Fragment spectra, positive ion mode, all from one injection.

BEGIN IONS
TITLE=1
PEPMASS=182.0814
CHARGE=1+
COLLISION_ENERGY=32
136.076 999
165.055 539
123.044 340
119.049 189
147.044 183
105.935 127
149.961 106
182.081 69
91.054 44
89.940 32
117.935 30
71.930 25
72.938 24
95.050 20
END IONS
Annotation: Level 2: Tyrosine | C9H11NO3 | [M+H]+ | NC(Cc1ccc(O)cc1)C(=O)O Isomers are not excluded. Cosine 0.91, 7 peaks. Elutes at 3.8 min.
Peak formulas, by exact mass: m/z 91.054 C7H7+ | m/z 95.050 C6H7O+ | m/z 119.049 C8H7O+ | m/z 123.044 C7H7O2+ | m/z 136.076 C8H10NO+ | m/z 147.044 C9H7O2+ | m/z 165.055 C9H9O3+ | m/z 182.081 precursor

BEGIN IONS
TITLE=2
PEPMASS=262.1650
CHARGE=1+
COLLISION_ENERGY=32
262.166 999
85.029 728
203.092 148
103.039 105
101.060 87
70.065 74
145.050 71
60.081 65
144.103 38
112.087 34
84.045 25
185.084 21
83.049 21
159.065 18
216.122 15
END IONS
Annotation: CAR 5:0;O, C12H23NO5, [M+H]+; acylcarnitine by its class-specific fragments. Elutes at 3.3 min.
Peak formulas, by exact mass: m/z 60.081 C3H10N+ | m/z 70.065 C4H8N+ | m/z 85.029 C4H5O2+ | m/z 101.060 C5H9O2+ | m/z 103.039 C4H7O3+ | m/z 145.050 C6H9O4+ | m/z 203.092 C9H15O5+ | m/z 262.166 precursor

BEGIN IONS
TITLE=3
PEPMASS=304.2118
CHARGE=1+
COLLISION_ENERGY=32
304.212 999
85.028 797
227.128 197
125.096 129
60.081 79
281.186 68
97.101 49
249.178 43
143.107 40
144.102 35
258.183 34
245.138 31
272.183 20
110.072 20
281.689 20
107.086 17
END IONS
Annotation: CAR 8:0;O, C15H29NO5, [M+H]+; acylcarnitine by its class-specific fragments. Elutes at 5.9 min.
Peak formulas, by exact mass: m/z 60.081 C3H10N+ | m/z 85.028 C4H5O2+ | m/z 97.101 C7H13+ | m/z 125.096 C8H13O+ | m/z 143.107 C8H15O2+ | m/z 144.102 C7H14NO2+ | m/z 227.128 C12H19O4+ | m/z 304.212 precursor

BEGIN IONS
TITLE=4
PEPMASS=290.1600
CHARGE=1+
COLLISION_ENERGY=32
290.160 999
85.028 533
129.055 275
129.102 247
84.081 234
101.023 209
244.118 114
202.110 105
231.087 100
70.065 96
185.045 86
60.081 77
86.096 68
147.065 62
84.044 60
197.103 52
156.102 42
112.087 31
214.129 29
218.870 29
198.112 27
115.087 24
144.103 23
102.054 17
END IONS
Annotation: [M+H]+ of CAR 6:1;O2, C13H23NO6 (rule-based lipid annotation). The places of the oxygens and of any double bond are not determined. Elutes at 4.4 min.
Peak formulas, by exact mass: m/z 60.081 C3H10N+ | m/z 70.065 C4H8N+ | m/z 84.044 C4H6NO+ | m/z 84.081 C5H10N+ | m/z 85.028 C4H5O2+ | m/z 86.096 C5H12N+ | m/z 101.023 C4H5O3+ | m/z 129.055 C6H9O3+ | m/z 144.103 C7H14NO2+ | m/z 147.065 C6H11O4+ | m/z 156.102 C8H14NO2+ | m/z 198.112 C10H16NO3+ | m/z 231.087 C10H15O6+ | m/z 244.118 C11H18NO5+ | m/z 290.160 precursor

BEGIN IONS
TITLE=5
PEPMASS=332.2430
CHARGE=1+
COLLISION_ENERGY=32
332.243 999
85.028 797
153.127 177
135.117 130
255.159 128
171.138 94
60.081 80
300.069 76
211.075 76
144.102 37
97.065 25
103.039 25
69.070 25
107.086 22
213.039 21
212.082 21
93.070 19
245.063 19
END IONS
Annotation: Lipid: CAR 10:0;O (C17H33NO5, [M+H]+). Elutes at 8.7 min.
Peak formulas, by exact mass: m/z 60.081 C3H10N+ | m/z 85.028 C4H5O2+ | m/z 135.117 C10H15+ | m/z 144.102 C7H14NO2+ | m/z 153.127 C10H17O+ | m/z 171.138 C10H19O2+ | m/z 255.159 C14H23O4+ | m/z 332.243 precursor

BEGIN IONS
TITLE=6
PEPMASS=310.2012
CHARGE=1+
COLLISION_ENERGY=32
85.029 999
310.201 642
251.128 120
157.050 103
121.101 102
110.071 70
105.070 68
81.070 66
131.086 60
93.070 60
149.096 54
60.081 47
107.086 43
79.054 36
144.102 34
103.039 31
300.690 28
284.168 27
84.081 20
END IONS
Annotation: Fragments are those of a acylcarnitine. Mass fits CAR 10:3, C17H27NO4, as [M+H]+. Elutes at 8.8 min.
Peak formulas, by exact mass: m/z 60.081 C3H10N+ | m/z 81.070 C6H9+ | m/z 85.029 C4H5O2+ | m/z 93.070 C7H9+ | m/z 105.070 C8H9+ | m/z 107.086 C8H11+ | m/z 121.101 C9H13+ | m/z 131.086 C10H11+ | m/z 149.096 C10H13O+ | m/z 157.050 C7H9O4+ | m/z 251.128 C14H19O4+ | m/z 310.201 precursor

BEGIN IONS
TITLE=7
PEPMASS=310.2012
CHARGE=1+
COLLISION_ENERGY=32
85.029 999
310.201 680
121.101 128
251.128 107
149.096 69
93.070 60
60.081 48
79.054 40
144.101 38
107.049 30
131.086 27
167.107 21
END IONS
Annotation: acylcarnitine; CAR 10:3; C17H27NO4; [M+H]+. Elutes at 9.3 min.
Peak formulas, by exact mass: m/z 60.081 C3H10N+ | m/z 79.054 C6H7+ | m/z 85.029 C4H5O2+ | m/z 93.070 C7H9+ | m/z 121.101 C9H13+ | m/z 149.096 C10H13O+ | m/z 251.128 C14H19O4+ | m/z 310.201 precursor

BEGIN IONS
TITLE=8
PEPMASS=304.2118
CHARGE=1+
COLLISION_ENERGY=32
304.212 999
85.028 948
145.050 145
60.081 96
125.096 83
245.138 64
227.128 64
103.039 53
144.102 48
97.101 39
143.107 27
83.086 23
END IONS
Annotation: Level 3: CAR 8:0;O | C15H29NO5 | [M+H]+. Only the carbons, unsaturation and extra oxygens of the chain are known. Elutes at 7.2 min.
Peak formulas, by exact mass: m/z 60.081 C3H10N+ | m/z 85.028 C4H5O2+ | m/z 97.101 C7H13+ | m/z 103.039 C4H7O3+ | m/z 125.096 C8H13O+ | m/z 144.102 C7H14NO2+ | m/z 145.050 C6H9O4+ | m/z 227.128 C12H19O4+ | m/z 245.138 C12H21O5+ | m/z 304.212 precursor

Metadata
Sample origin: Homo sapiens
Acquired on: Thermo Q Exactive HF-X Orbitrap
Clinical group: low semen quality
Birth outcome: Live birth
Material: seminal plasma
This injection: chromatography: Reversed phase; Acquity UPLC HSS T3 C18 (100 x 2.1mm, 1.8um); seminal quality: LSQ
Dataset: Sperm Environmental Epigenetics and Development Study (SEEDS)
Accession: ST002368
